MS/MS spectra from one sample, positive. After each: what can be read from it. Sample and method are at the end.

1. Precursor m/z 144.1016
70.066|10(C4H8N+ loss of C3H6O2) 71.050|26(C4H7O+ loss of C3H7NO) 84.081|16(C5H10N+ loss of C2H4O2) 84.960|31 85.029|11(C4H5O2+ loss of C3H9N) 98.060|37(C5H8NO+ loss of C2H6O) 98.097|11(C6H12N+ loss of CH2O2) 99.044|100(C5H7O2+ loss of C2H7N) 127.039|28 144.102|26(C7H14NO2+ precursor)
Best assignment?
Composition C7H14NO2+; not identified further. RT = 3.3 min

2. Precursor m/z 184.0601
113.964|2 136.076|3 137.079|8 138.055|15(C7H8NO2+ loss of CH2O2) 138.081|2 156.065|16(C7H10NO3+ loss of CO) 160.972|2 166.058|3 167.060|2 184.060|100(C8H10NO4+ precursor)
What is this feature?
Ion C8H10NO4+, likely [M+H]+ of C8H9NO4; structure open. RT = 3.4 min

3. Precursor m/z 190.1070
83.061|5 84.081|11(C5H10N+) 102.055|6(C4H8NO2+ loss of C4H8O2) 129.066|26 130.050|20(C5H8NO3+ loss of C3H8O) 130.070|12 144.065|6(C6H10NO3+ loss of C2H6O) 144.102|100(C7H14NO2+ loss of CH2O2) 147.076|10 190.108|6(C8H16NO4+ precursor)
Best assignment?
Composition C8H16NO4+; not identified further. Likely class: Carboxylic acids and derivatives. RT = 3.4 min

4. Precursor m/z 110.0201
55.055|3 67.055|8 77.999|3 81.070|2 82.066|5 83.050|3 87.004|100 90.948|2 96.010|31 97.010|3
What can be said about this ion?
Not annotated. RT = 3.3 min

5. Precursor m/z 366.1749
111.044|9(C6H7O2+) 138.055|13(C7H8NO2+) 143.070|8(C7H11O3+) 146.081|10(C6H12NO3+) 153.055|4(C8H9O3+) 220.119|4(C9H18NO5+) 280.118|4 298.128|11(C14H20NO6+ loss of CH8O3) 316.138|4(C14H22NO7+ loss of CH6O2) 348.165|100(C15H26NO8+ loss of H2O)
What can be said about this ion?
Ion C15H28NO9+, likely [M+H]+ of C15H27NO9; structure open. RT = 3.4 min.
Chance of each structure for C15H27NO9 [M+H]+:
  COC(=O)CC(O)CN(CC(O)CC(=O)OC)CC(O)CC(=O)OC, p=0.04
  COC1OC(CO)C(NC2C=C(CO)C(O)C(O)C2O)C(O)C1OC, p=0.04
  COCC1OC(OC)C(O)C(O)C1NC1C=C(CO)C(O)C(O)C1O, p=0.04
  other, p=0.88

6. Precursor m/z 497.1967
84.045|5(C4H6NO+) 96.045|2 98.060|4(C5H8NO+) 126.055|63(C6H8NO2+) 138.055|100(C7H8NO2+) 144.065|18(C6H10NO3+) 168.065|47(C8H10NO3+) 186.076|41(C8H12NO4+) 204.086|47(C8H14NO5+ HexNAc oxonium) 276.108|10(C11H18NO7+ from *C1C(CO)OC(O)C(NC(C)=O)C1OC(C)C(=O)O)
Annotation?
Putatively (NAG)(NAM)-None (C19H32N2O13, [M+H]+): CC(=O)NC1C(OC2C(CO)OC(O)C(NC(C)=O)C2OC(C)C(=O)O)OC(CO)C(O)C1O. Belongs to Organic oxygen compounds > Organooxygen compounds. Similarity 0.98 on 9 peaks. RT = 3.4 min

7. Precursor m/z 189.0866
83.061|13(C4H7N2+) 101.071|10(C4H9N2O+ loss of C3H4O3) 102.055|7(C4H8NO2+ loss of C3H5NO2) 115.087|12 119.081|9 126.055|7(C6H8NO2+ loss of CH5NO2) 129.066|100(C5H9N2O2+ loss of C2H4O2) 144.065|13(C6H10NO3+ loss of CH3NO) 147.076|42(C5H11N2O3+ loss of C2H2O) 171.076|19(C7H11N2O3+ loss of H2O)
Best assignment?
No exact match. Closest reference: N-acetyl-dl-glutamic acid, CC(=O)NC(CCC(=O)O)C(=O)O ([M+H]+ 190.0710), shifted by -0.9840 (+HN -O). Formula C7H12N2O4, [M+H]+. The link is tentative. RT = 3.4 min

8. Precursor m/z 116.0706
55.055|3 70.066|100(C4H8N+ loss of CH2O2) 71.050|4(C4H7O+ loss of CH3NO) 74.061|21(C3H8NO+ loss of C2H2O) 74.938|2 75.027|2 88.076|5(C4H10NO+ loss of CO) 93.037|7 98.060|5(C5H8NO+ loss of H2O) 116.071|51(C5H10NO2+ precursor)
What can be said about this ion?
Composition C5H10NO2+; not identified further. RT = 3.3 min

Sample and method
Source: Mus musculus
Study design: Study of the effect of hyperoside (hyperin) on lipid metabolism in high-fat diet fed mice, using a multi-omics strategy including metabolomics, transcriptomics and gut flora analysis.
Sample: treatment: high-fat diet
Dataset: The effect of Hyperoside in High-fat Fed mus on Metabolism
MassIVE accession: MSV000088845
